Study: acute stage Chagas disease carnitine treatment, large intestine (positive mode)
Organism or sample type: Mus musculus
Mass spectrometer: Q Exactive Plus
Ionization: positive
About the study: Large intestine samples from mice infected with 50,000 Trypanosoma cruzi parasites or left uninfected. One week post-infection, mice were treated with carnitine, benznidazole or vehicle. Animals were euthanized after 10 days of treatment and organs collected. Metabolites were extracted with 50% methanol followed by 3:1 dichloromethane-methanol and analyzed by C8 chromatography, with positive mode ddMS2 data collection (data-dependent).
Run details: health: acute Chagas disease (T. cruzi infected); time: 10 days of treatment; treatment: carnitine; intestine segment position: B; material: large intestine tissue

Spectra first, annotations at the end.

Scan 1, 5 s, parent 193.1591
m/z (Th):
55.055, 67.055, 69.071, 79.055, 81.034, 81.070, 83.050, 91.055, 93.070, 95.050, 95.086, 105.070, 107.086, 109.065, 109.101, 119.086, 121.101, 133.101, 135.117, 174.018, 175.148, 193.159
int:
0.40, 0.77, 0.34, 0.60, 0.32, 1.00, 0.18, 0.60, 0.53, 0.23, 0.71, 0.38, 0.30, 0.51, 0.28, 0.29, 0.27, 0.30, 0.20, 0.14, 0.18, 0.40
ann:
C4H7+, C5H7+, C5H9+, C6H7+, C5H5O+, C6H9+, C5H7O+, C7H7+, C7H9+, C6H7O+ (C7H14 lost), C7H11+ (C6H10O lost), C8H9+ (C5H12O lost), C8H11+ (C5H10O lost), C7H9O+ (C6H12 lost), C8H13+ (C5H8O lost), C9H11+ (C4H10O lost), C9H13+ (C4H8O lost), C10H13+ (C3H8O lost), C10H15+ (C3H6O lost), -, C13H19+ (H2O lost), C13H21O+ (precursor)
Scan 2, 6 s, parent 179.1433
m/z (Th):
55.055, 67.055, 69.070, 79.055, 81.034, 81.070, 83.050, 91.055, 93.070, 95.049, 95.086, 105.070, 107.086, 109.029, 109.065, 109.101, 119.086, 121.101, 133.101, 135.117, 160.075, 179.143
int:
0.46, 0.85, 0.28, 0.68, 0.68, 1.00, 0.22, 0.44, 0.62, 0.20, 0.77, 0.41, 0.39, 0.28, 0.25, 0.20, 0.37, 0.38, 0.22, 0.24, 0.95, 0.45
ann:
C4H7+, C5H7+, C5H9+, C6H7+, C5H5O+ (C7H14 lost), C6H9+ (C6H10O lost), C5H7O+ (C7H12 lost), C7H7+ (C5H12O lost), C7H9+ (C5H10O lost), C6H7O+ (C6H12 lost), C7H11+ (C5H8O lost), C8H9+ (C4H10O lost), C8H11+ (C4H8O lost), -, C7H9O+ (C5H10 lost), C8H13+ (C4H6O lost), C9H11+ (C3H8O lost), C9H13+ (C3H6O lost), C10H13+ (C2H6O lost), C10H15+ (C2H4O lost), -, C12H19O+ (precursor)
Scan 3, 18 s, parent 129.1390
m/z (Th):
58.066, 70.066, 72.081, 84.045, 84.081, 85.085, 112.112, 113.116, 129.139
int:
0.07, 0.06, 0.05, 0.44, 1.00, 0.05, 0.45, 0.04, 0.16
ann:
C3H8N+ (C4H9N lost), C4H8N+ (C3H9N lost), C4H10N+ (C3H7N lost), -, C5H10N+ (C2H7N lost), -, C7H14N+ (NH3 lost), -, C7H17N2+ (precursor)
Scan 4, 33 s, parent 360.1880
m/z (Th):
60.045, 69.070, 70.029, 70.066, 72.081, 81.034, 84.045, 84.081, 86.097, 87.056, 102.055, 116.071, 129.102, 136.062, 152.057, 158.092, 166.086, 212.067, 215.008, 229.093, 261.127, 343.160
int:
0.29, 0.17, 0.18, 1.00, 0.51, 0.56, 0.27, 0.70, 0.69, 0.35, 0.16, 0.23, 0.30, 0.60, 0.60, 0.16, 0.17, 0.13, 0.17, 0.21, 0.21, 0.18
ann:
C2H6NO+, C5H9+, C3H4NO+, C4H8N+, C4H10N+, C5H5O+, C4H6NO+, C5H10N+, C5H12N+, C3H7N2O+, C4H8NO2+, C5H10NO2+, C6H13N2O+, C5H6N5+, -, C6H12N3O2+, C9H12NO2+, C8H10N3O4+, -, C8H13N4O4+, -, -
Scan 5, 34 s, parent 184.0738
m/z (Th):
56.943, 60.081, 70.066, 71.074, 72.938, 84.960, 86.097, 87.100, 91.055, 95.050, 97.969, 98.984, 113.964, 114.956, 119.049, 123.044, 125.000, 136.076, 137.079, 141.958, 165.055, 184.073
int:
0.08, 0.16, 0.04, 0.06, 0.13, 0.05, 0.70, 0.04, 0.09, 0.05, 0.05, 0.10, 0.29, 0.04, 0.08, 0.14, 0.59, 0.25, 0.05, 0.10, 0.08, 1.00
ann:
-, C3H10N+, C4H8N+, -, -, -, C5H12N+ (C2H3KO2 lost), -, C7H7+ (H8KNO2 lost), C6H7O+ (CH8KNO lost), -, C2H4KO2+ (C5H11N lost), -, -, -, -, C4H6KO2+ (C3H9N lost), -, -, -, -, C7H15KNO2+ (precursor)
Scan 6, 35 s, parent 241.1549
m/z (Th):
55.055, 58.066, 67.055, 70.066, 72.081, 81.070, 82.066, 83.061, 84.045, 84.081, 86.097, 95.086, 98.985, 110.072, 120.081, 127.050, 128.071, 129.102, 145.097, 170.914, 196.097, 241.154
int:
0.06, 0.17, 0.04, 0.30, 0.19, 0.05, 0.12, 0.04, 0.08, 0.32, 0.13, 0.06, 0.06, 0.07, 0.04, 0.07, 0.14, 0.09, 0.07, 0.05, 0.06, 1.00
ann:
C4H7+, C3H8N+, C5H7+, C4H8N+, C4H10N+, C6H9+, C5H8N+, C4H7N2+, C4H6NO+, C5H10N+, C5H12N+, C7H11+, -, -, C8H10N+, C5H7N2O2+, C6H10NO2+, C6H13N2O+, C6H13N2O2+ (C6H8O lost), -, C10H14NO3+ (C2H7N lost), C12H21N2O3+ (precursor)
Scan 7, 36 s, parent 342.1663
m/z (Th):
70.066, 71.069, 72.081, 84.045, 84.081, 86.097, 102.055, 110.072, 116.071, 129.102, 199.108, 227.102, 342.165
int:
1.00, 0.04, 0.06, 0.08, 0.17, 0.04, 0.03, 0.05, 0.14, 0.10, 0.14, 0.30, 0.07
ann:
C4H8N+, -, -, C4H6NO+, -, -, C4H8NO2+, -, C5H10NO2+, -, C9H15N2O3+, C10H15N2O4+, C15H24N3O6+ (precursor)
Scan 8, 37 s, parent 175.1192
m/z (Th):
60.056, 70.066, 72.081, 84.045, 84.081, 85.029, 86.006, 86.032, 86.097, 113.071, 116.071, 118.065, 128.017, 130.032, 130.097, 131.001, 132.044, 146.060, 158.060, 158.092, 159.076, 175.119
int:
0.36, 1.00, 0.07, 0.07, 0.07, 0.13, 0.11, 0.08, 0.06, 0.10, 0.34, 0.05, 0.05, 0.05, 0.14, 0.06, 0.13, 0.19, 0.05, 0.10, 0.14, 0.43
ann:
-, C4H8N+, C4H10N+, C4H6NO+ (C2H9N3O lost), C5H10N+ (CH5N3O2 lost), C4H5O2+ (C2H10N4 lost), -, -, C5H12N+ (CH3N3O2 lost), C5H9N2O+ (CH6N2O lost), C5H10NO2+ (CH5N3 lost), -, -, -, C5H12N3O+ (CH3NO lost), -, -, -, -, C6H12N3O2+ (NH3 lost), -, C6H15N4O2+ (precursor)
Scan 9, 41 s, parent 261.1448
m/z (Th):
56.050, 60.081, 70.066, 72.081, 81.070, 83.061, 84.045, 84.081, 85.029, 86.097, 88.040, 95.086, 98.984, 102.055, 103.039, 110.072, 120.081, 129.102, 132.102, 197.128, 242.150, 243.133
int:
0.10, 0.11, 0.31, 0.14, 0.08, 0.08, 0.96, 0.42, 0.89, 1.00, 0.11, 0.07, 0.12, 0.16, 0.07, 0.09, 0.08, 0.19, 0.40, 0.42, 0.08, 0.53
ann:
C3H6N+, C3H10N+, C4H8N+, C4H10N+, C6H9+, C4H7N2+, C4H6NO+, C5H10N+, C4H5O2+, C5H12N+, C3H6NO2+, C7H11+, -, C4H8NO2+, C4H7O3+, -, C8H10N+, C6H13N2O+, C6H14NO2+, C10H17N2O2+ (CH2O2 + H2O lost), -, C11H19N2O4+ (H2O lost)
Scan 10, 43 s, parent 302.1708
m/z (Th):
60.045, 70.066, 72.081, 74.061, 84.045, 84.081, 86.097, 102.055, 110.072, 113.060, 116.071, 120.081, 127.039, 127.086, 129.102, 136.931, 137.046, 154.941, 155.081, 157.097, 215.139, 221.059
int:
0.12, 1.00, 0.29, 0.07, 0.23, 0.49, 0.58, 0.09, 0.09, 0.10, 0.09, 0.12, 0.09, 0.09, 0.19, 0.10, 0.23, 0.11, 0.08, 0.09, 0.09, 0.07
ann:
C2H6NO+, C4H8N+, C4H10N+, C3H8NO+, C4H6NO+, C5H10N+, C5H12N+, C4H8NO2+, C5H8N3+, C6H9O2+, C5H10NO2+, C8H10N+, C6H7O3+, C6H11N2O+, C6H13N2O+, -, C4H9O5+, -, C7H11N2O2+, C7H13N2O2+, C10H19N2O3+ (C3H5NO2 lost), -
Scan 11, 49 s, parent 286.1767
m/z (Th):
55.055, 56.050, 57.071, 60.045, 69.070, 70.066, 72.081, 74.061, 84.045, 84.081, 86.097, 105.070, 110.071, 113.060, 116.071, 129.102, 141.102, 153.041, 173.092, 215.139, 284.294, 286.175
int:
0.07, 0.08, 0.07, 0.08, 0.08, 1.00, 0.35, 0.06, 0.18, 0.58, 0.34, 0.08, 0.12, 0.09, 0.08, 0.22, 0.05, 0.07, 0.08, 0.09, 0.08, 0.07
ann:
C4H7+, C3H6N+, C4H9+, C2H6NO+, C5H9+, C4H8N+, C4H10N+, C3H8NO+, C4H6NO+, C5H10N+, C5H12N+, C8H9+, C5H8N3+, C6H9O2+, C5H10NO2+, C6H13N2O+, C7H13N2O+, -, C7H13N2O3+, C10H19N2O3+ (C3H5NO lost), -, C13H24N3O4+ (precursor)
Scan 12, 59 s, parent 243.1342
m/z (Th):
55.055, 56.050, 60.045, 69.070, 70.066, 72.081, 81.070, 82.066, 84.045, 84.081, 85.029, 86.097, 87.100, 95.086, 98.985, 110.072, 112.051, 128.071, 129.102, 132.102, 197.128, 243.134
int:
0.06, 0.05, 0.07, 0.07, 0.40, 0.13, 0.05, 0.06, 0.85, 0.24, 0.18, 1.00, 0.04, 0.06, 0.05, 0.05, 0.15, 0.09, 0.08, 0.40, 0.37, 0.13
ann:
C4H7+, C3H6N+, C2H6NO+, C5H9+, C4H8N+, C4H10N+, C6H9+, C5H8N+, C4H6NO+, C5H10N+, C4H5O2+, C5H12N+, -, C7H11+, -, -, -, C6H10NO2+, C6H13N2O+, C6H14NO2+, C10H17N2O2+ (CH2O2 lost), C11H19N2O4+ (precursor)

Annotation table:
1 (193.1591): Ion formula C13H21O+; adduct and structure open.
2 (179.1433): Ion formula C12H19O+; adduct and structure open.
3 (129.1390): Ion formula C7H17N2+; adduct and structure open. May be an in-source fragment.
4 (360.1880): Ion C14H26N5O6+, likely [M+H]+ of C14H25N5O6; structure open.
Chance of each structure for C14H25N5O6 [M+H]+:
- Asn-Asn-Ile, CCC(C)C(NC(=O)C(CC(N)=O)NC(=O)C(N)CC(N)=O)C(=O)O (0.16)
- Asn-Asn-Leu, CC(C)CC(NC(=O)C(CC(N)=O)NC(=O)C(N)CC(N)=O)C(=O)O (0.05)
- none of these (0.79)
5 (184.0738): Ion formula C7H15KNO2+; adduct and structure open. Another ion of the same compound would help confirm this.
6 (241.1549): Ion formula C12H21N2O3+; adduct and structure open.
7 (342.1663): Level 3: related to the [M+H]+ ion of Miridesap, O=C(O)C1CCCN1C(=O)CCCCC(=O)N1CCCC1C(=O)O, with +N -CH (+0.9952 Da). So [M+H]+ of C15H23N3O6. Treat the relationship as a lead only.
8 (175.1192): Ion formula C6H15N4O2+; adduct and structure open. Class: Carboxylic acids and derivatives.
9 (261.1448): Ion C11H21N2O5+, likely [M+H]+ of C11H20N2O5; structure open.
Chance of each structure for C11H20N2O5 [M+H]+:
- Glu-Leu, CC(C)CC(NC(=O)C(N)CCC(=O)O)C(=O)O (0.10)
- glutamylisoleucine, CCC(C)C(NC(=O)C(N)CCC(=O)O)C(=O)O (0.09)
- none of these (0.81)
10 (302.1708): Ion C13H24N3O5+, likely [M+H]+ of C13H23N3O5; structure open.
Chance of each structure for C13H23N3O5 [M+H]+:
- Ser-Pro-Val, CC(C)C(NC(=O)C1CCCN1C(=O)C(N)CO)C(=O)O (0.15)
- Ser-Val-Pro, CC(C)C(NC(=O)C(N)CO)C(=O)N1CCCC1C(=O)O (0.10)
- Pro-Ser-Val, CC(C)C(NC(=O)C(CO)NC(=O)C1CCCN1)C(=O)O (0.07)
- none of these (0.68)
11 (286.1767): Ion C13H24N3O4+, likely [M+H]+ of C13H23N3O4; structure open.
12 (243.1342): Ion formula C11H19N2O4+; adduct and structure open.
